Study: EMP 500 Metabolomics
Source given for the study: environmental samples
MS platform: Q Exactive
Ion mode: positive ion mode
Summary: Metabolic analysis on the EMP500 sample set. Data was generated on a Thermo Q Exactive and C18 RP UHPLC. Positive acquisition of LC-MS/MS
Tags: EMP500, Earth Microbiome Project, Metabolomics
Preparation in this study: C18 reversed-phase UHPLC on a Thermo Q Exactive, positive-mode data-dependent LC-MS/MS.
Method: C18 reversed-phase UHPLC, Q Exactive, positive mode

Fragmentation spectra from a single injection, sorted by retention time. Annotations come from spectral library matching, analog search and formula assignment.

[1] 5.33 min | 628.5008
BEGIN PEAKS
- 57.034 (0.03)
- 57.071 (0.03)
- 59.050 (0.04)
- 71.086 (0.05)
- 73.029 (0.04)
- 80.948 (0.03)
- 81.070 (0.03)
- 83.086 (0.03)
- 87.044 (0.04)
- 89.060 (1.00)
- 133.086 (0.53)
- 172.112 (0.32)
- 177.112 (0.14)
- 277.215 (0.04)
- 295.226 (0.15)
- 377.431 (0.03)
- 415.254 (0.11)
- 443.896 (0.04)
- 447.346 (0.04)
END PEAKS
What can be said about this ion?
Composition C32H70NO10+; not identified further. Class: Organooxygen compounds. (p = 0.96).
Annotated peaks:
71.086 C5H11+
89.060 C4H9O2+
133.086 C6H13O3+
172.112 C12H14N+
177.112 C8H17O4+
295.226 C18H31O3+
415.254 C18H39O10+

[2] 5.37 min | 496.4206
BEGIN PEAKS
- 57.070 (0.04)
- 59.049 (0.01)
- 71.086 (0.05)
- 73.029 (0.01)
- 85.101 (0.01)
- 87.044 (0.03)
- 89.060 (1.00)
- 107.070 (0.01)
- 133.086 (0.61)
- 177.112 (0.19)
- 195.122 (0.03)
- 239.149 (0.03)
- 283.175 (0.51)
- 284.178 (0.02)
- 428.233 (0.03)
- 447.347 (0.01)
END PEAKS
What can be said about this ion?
Ion C26H58NO7+, likely [M+NH4]+ of C26H54O7; structure open. Class: Organooxygen compounds. (p = 0.92).
Annotated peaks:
57.070 C4H9+
71.086 C5H11+
283.175 C12H27O7+
Chance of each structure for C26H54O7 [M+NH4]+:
3,6,9,12,15,18-Hexaoxadotriacontan-1-ol, CCCCCCCCCCCCCCOCCOCCOCCOCCOCCOCCO (0.30)
CCCCCCCCCCCCC(C)OCCOCCOCCOCCOCCOCCO (in silico) (0.07)
other (0.63)

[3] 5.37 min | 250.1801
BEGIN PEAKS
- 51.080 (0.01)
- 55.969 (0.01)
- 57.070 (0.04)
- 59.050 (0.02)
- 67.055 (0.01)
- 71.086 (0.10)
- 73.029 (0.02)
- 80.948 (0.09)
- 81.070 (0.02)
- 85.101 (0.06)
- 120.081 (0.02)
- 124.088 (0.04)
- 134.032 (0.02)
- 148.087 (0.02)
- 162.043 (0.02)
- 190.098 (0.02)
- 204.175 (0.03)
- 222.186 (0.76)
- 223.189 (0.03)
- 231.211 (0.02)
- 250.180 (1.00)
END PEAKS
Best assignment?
Ion C15H24NO2+, likely [M+H]+ of C15H23NO2; structure open. Class: Pyridines and derivatives. (p = 0.95).
Annotated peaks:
57.070 C4H9+
71.086 C5H11+
85.101 C6H13+
222.186 C14H24NO+ (loss of CO)
250.180 precursor

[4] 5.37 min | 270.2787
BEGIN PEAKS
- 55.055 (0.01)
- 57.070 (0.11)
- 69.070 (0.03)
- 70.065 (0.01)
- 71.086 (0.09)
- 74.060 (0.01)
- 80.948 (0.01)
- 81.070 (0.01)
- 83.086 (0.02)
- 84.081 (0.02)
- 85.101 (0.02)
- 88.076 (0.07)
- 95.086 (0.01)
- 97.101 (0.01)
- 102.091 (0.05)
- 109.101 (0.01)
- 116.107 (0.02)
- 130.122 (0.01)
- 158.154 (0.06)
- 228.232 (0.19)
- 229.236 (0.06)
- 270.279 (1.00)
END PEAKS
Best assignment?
Ion C17H36NO+, likely [M+H]+ of C17H35NO; structure open. (p = 0.97).
Annotated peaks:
55.055 C4H7+
57.070 C4H9+
69.070 C5H9+
70.065 C4H8N+
71.086 C5H11+
74.060 C3H8NO+
81.070 C6H9+
83.086 C6H11+
84.081 C5H10N+
85.101 C6H13+
88.076 C4H10NO+
95.086 C7H11+
97.101 C7H13+
102.091 C5H12NO+
109.101 C8H13+
116.107 C6H14NO+
130.122 C7H16NO+
158.154 C9H20NO+
228.232 C14H30NO+ (loss of C3H6)
270.279 precursor

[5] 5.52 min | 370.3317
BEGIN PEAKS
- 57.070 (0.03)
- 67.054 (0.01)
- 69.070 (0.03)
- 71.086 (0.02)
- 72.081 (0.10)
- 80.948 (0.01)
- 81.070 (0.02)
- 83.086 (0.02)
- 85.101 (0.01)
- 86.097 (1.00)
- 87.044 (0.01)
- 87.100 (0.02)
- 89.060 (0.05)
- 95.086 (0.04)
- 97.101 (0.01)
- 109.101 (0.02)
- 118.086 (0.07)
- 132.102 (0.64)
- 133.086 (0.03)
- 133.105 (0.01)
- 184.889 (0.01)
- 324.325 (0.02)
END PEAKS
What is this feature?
Ion C22H44NO3+, likely [M+H]+ of C22H43NO3; structure open. Class: Carboxylic acids and derivatives. (p = 0.99).
Annotated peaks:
72.081 C4H10N+
86.097 C5H12N+
95.086 C7H11+
118.086 C5H12NO2+
132.102 C6H14NO2+
Chance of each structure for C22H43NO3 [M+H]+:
Leu-C16:0, CCCCCCCCCCCCCCCC(=O)NC(CC(C)C)C(=O)O (0.30)
N-Palmitoyl isoleucine, CCCCCCCCCCCCCCCC(=O)NC(C(=O)O)C(C)CC (0.09)
other (0.61)

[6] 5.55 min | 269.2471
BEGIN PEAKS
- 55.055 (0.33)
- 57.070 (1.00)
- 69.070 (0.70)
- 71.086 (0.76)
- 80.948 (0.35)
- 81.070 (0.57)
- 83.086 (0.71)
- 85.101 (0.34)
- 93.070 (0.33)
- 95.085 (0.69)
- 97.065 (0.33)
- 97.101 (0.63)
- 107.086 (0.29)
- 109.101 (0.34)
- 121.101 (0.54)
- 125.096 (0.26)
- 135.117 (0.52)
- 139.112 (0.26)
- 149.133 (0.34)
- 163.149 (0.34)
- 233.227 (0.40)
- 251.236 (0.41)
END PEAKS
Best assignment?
Composition C17H33O2+; not identified further. (p = 1.00).
Annotated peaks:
55.055 C4H7+
57.070 C4H9+
69.070 C5H9+
71.086 C5H11+
81.070 C6H9+
83.086 C6H11+
85.101 C6H13+
93.070 C7H9+
95.085 C7H11+
97.065 C6H9O+
97.101 C7H13+
107.086 C8H11+
109.101 C8H13+
121.101 C9H13+
125.096 C8H13O+
135.117 C10H15+
139.112 C9H15O+
233.227 C17H29+ (loss of 2 H2O)
251.236 C17H31O+ (loss of H2O)
Chance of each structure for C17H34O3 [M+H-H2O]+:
methyl 7-hydroxyhexadecanoate, CCCCCCCCCC(O)CCCCCC(=O)OC (0.07)
methyl 10-hydroxyhexadecanoate, CCCCCCC(O)CCCCCCCCC(=O)OC (0.07)
methyl 8-hydroxyhexadecanoate, CCCCCCCCC(O)CCCCCCC(=O)OC (0.06)
methyl 6-hydroxyhexadecanoate, CCCCCCCCCCC(O)CCCCC(=O)OC (0.05)
methyl 9-hydroxyhexadecanoate, CCCCCCCC(O)CCCCCCCC(=O)OC (0.03)
other (0.72)

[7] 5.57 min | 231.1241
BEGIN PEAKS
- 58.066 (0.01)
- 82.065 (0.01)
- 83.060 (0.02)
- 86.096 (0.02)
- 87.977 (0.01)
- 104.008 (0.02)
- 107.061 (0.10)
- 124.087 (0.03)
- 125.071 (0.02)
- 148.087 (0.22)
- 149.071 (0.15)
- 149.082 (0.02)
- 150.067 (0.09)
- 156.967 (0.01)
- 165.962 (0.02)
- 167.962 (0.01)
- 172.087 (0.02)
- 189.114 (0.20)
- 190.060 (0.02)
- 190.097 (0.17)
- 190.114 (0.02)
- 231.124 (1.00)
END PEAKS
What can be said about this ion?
Composition C12H15N4O+; not identified further. (p = 1.00).
Annotated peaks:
58.066 C3H8N+
82.065 C5H8N+
83.060 C4H7N2+
107.061 C6H7N2+
124.087 C6H10N3+
125.071 C6H9N2O+
148.087 C8H10N3+ (loss of C4H5NO)
149.071 C8H9N2O+ (loss of C4H6N2)
149.082 C7H9N4+ (loss of C5H6O)
150.067 C7H8N3O+ (loss of C5H7N)
172.087 C10H10N3+ (loss of C2H5NO)
189.114 C10H13N4+ (loss of C2H2O)
190.097 C10H12N3O+ (loss of C2H3N)
231.124 precursor

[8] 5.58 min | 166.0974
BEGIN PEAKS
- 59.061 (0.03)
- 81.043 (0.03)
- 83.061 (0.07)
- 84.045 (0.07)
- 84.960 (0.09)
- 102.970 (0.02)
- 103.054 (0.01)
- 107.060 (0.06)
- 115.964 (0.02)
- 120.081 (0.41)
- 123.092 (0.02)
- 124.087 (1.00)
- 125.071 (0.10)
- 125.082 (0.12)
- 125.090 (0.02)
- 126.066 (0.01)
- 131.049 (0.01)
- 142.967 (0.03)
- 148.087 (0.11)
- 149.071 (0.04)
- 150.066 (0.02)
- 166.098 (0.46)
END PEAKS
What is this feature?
Composition C8H12N3O+; not identified further. (p = 0.99).
Annotated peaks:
83.061 C4H7N2+ (loss of C4H5NO)
84.045 C4H6NO+ (loss of C4H6N2)
107.060 C6H7N2+ (loss of C2H5NO)
124.087 C6H10N3+ (loss of C2H2O)
125.071 C6H9N2O+ (loss of C2H3N)
148.087 C8H10N3+ (loss of H2O)
149.071 C8H9N2O+ (loss of NH3)
166.098 precursor

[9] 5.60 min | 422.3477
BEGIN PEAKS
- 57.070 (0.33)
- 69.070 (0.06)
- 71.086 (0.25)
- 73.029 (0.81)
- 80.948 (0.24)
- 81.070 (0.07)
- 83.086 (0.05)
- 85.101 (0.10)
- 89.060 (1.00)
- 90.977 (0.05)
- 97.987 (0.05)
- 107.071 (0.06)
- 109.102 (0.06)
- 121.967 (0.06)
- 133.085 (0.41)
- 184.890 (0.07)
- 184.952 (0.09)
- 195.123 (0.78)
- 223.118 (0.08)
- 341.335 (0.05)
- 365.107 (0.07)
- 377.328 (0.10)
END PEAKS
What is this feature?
Ion C22H48NO6+, likely [M+NH4]+ of C22H44O6; structure open. Class: Carboxylic acids and derivatives. (p = 0.92).
Annotated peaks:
57.070 C4H9+
69.070 C5H9+
71.086 C5H11+
73.029 C3H5O2+
81.070 C6H9+
83.086 C6H11+
85.101 C6H13+
107.071 C4H11O3+
109.102 C8H13+
195.123 C8H19O5+
223.118 C9H19O6+
377.328 C21H45O5+ (loss of CH3NO)
Chance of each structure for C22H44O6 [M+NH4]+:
CCCCCCCCCCCCCOCCOCCOCCOCCOC=O (in silico) (0.20)
other (0.80)

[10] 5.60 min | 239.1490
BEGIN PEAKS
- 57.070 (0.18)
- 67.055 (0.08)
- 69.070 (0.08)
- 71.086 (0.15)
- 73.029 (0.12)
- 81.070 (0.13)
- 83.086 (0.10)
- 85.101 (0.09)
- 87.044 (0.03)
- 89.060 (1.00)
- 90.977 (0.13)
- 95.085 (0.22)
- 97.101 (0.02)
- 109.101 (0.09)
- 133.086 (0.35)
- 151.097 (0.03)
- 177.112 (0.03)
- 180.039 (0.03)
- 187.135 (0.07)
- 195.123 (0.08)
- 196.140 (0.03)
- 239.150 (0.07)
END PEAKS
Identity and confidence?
Composition C10H23O6+; not identified further. (p = 0.98).
Annotated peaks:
57.070 C4H9+
67.055 C5H7+
69.070 C5H9+
71.086 C5H11+
73.029 C3H5O2+
81.070 C6H9+
83.086 C6H11+
85.101 C6H13+
89.060 C4H9O2+
95.085 C7H11+
109.101 C8H13+
133.086 C6H13O3+
195.123 C8H19O5+ (loss of C2H4O)
239.150 precursor
Chance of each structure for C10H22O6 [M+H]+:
pentaethylene glycol, OCCOCCOCCOCCOCCO (0.30)
other (0.70)

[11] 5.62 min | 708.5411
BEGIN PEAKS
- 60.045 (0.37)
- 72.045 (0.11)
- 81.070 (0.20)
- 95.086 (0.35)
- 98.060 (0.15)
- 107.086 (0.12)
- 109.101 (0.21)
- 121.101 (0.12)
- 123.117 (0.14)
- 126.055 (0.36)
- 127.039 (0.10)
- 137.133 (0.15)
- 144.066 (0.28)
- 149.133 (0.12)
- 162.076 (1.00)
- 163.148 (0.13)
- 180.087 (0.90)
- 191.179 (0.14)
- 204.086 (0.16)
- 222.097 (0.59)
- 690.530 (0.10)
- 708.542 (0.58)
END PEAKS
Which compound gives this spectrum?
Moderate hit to Bacteriohopanetetrol carbapseudopentose ether, CC(CCC(O)C(O)C(O)COC1C(N)C(O)C(O)C1(O)CO)C1CCC2(C)C1CCC1(C)C2CCC2C3(C)CCCC(C)(C)C3CCC21C; C41H73NO8 as [M+H]+. The formula is firmer than the structure. Class: Prenol lipids.
Annotated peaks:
81.070 C6H9+
95.086 C7H11+
109.101 C8H13+
123.117 C9H15+
126.055 C6H8NO2+
137.133 C10H17+
144.066 C6H10NO3+
149.133 C11H17+
162.076 C6H12NO4+
163.148 C12H19+
180.087 C6H14NO5+
191.179 C14H23+
204.086 C8H14NO5+
222.097 C8H16NO6+
690.530 C41H72NO7+ (loss of H2O)
708.542 precursor

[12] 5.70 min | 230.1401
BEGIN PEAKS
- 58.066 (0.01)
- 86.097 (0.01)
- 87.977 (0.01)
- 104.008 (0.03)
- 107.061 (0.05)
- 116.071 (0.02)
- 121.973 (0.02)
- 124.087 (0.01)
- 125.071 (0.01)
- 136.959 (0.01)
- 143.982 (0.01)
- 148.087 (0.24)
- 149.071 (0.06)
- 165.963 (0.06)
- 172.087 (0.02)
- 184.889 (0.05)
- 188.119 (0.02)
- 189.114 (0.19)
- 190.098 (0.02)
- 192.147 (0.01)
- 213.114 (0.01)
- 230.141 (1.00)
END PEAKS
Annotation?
Composition C12H16N5+; not identified further. (p = 0.94).
Annotated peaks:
86.097 C5H12N+
107.061 C6H7N2+
124.087 C6H10N3+
148.087 C8H10N3+ (loss of C4H6N2)
172.087 C10H10N3+ (loss of C2H6N2)
188.119 C11H14N3+ (loss of CH2N2)
189.114 C10H13N4+ (loss of C2H3N)
213.114 C12H13N4+ (loss of NH3)
230.141 precursor

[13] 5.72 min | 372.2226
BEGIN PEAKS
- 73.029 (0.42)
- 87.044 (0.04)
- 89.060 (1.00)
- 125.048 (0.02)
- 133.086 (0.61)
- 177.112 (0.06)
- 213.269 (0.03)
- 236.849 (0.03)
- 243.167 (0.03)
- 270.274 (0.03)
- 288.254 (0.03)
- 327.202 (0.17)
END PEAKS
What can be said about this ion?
Ion C15H34NO9+, likely [M+NH4]+ of C15H30O9; structure open. Class: Carboxylic acids and derivatives. (p = 0.99).
Annotated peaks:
73.029 C3H5O2+
89.060 C4H9O2+
133.086 C6H13O3+
177.112 C8H17O4+
327.202 C14H31O8+ (loss of CH3NO)
Chance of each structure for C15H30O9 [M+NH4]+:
O=COCCOCCOCCOCCOCCOCCOCCO (in silico) (0.22)
O=C(O)CCOCCOCCOCCOCCOCCOCCO (0.05)
other (0.73)

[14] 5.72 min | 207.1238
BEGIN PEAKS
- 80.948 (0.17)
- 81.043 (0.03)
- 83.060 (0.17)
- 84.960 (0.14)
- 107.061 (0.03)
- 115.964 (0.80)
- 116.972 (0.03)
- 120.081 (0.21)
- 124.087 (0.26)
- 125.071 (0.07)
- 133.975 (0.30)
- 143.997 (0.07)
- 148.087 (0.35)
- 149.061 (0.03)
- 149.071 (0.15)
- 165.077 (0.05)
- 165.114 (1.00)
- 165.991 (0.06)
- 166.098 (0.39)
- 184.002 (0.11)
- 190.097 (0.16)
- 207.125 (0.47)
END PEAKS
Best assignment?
Composition C10H15N4O+; not identified further. (p = 0.95).
Annotated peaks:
83.060 C4H7N2+
120.081 C8H10N+ (loss of C2H5N3O)
124.087 C6H10N3+ (loss of C4H5NO)
125.071 C6H9N2O+ (loss of C4H6N2)
148.087 C8H10N3+ (loss of C2H5NO)
149.071 C8H9N2O+ (loss of C2H6N2)
165.077 C7H9N4O+ (loss of C3H6)
165.114 C8H13N4+ (loss of C2H2O)
166.098 C8H12N3O+ (loss of C2H3N)
190.097 C10H12N3O+ (loss of NH3)
207.125 precursor

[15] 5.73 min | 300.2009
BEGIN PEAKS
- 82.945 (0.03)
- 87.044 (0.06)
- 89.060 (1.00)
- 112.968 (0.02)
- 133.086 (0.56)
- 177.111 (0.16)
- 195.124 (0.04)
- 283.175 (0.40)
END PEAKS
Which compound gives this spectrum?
C12H26O7, seen as [M+NH4]+; assigned to Hexaethylene glycol, OCCOCCOCCOCCOCCOCCO. Class: Organooxygen compounds. (p = 0.94).
Annotated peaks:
87.044 C4H7O2+
89.060 C4H9O2+
133.086 C6H13O3+
283.175 C12H27O7+ (loss of NH3)
Chance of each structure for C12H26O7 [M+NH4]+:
Hexaethylene glycol, OCCOCCOCCOCCOCCOCCO (0.94)
other (0.06)

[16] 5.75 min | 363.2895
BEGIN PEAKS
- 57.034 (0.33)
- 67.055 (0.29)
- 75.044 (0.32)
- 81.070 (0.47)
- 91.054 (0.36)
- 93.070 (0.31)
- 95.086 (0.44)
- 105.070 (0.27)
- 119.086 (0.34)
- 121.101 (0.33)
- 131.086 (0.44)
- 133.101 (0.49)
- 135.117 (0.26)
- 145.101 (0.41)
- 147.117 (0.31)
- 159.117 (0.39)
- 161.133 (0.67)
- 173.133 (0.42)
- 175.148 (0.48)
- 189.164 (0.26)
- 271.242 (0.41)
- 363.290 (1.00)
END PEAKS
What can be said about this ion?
Ion formula probably C23H39O3+. (p = 0.70).
Annotated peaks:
57.034 C3H5O+
67.055 C5H7+
75.044 C3H7O2+
81.070 C6H9+
91.054 C7H7+
93.070 C7H9+
95.086 C7H11+
105.070 C8H9+
119.086 C9H11+
121.101 C9H13+
131.086 C10H11+
133.101 C10H13+
135.117 C10H15+
145.101 C11H13+
147.117 C11H15+
159.117 C12H15+
161.133 C12H17+
173.133 C13H17+
175.148 C13H19+
189.164 C14H21+
271.242 C20H31+ (loss of C3H8O3)
363.290 precursor

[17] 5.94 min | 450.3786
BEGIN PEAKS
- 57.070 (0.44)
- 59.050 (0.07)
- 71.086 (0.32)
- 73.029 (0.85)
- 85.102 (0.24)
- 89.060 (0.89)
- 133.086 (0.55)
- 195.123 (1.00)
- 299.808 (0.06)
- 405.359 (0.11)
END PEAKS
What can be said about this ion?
Ion C24H52NO6+, likely [M+NH4]+ of C24H48O6; structure open. (p = 0.98).
Annotated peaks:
57.070 C4H9+
59.050 C3H7O+
71.086 C5H11+
73.029 C3H5O2+
85.102 C6H13+
195.123 C8H19O5+
405.359 C23H49O5+ (loss of CH3NO)
Chance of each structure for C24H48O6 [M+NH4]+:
CCCCCCCCCCCCCCCOCCOCCOCCOCCOC=O (in silico) (0.20)
other (0.80)

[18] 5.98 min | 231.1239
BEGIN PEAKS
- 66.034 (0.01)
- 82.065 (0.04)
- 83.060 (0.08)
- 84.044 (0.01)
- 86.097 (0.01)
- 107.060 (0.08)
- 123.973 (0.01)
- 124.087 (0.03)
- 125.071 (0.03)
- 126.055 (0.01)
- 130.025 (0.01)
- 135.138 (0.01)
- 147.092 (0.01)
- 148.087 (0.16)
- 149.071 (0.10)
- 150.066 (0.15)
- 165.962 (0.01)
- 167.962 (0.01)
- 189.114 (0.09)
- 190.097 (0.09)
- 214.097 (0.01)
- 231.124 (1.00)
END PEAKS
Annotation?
Composition C12H15N4O+; not identified further. (p = 0.97).
Annotated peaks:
66.034 C4H4N+
82.065 C5H8N+
83.060 C4H7N2+
84.044 C4H6NO+
107.060 C6H7N2+
124.087 C6H10N3+
125.071 C6H9N2O+
147.092 C9H11N2+ (loss of C3H4N2O)
148.087 C8H10N3+ (loss of C4H5NO)
149.071 C8H9N2O+ (loss of C4H6N2)
150.066 C7H8N3O+ (loss of C5H7N)
189.114 C10H13N4+ (loss of C2H2O)
190.097 C10H12N3O+ (loss of C2H3N)
214.097 C12H12N3O+ (loss of NH3)
231.124 precursor

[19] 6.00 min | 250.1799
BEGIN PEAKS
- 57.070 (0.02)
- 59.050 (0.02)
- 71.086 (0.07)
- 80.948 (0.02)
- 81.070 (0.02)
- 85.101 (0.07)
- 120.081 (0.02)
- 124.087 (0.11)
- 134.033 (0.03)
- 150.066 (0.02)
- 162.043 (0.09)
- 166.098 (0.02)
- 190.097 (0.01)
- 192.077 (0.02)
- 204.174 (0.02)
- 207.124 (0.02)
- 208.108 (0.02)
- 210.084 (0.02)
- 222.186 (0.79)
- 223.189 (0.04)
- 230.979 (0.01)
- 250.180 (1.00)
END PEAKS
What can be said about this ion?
Ion C15H24NO2+, likely [M+H]+ of C15H23NO2; structure open. Class: Pyridines and derivatives. (p = 0.97).
Annotated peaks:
71.086 C5H11+
85.101 C6H13+
222.186 C14H24NO+ (loss of CO)
250.180 precursor
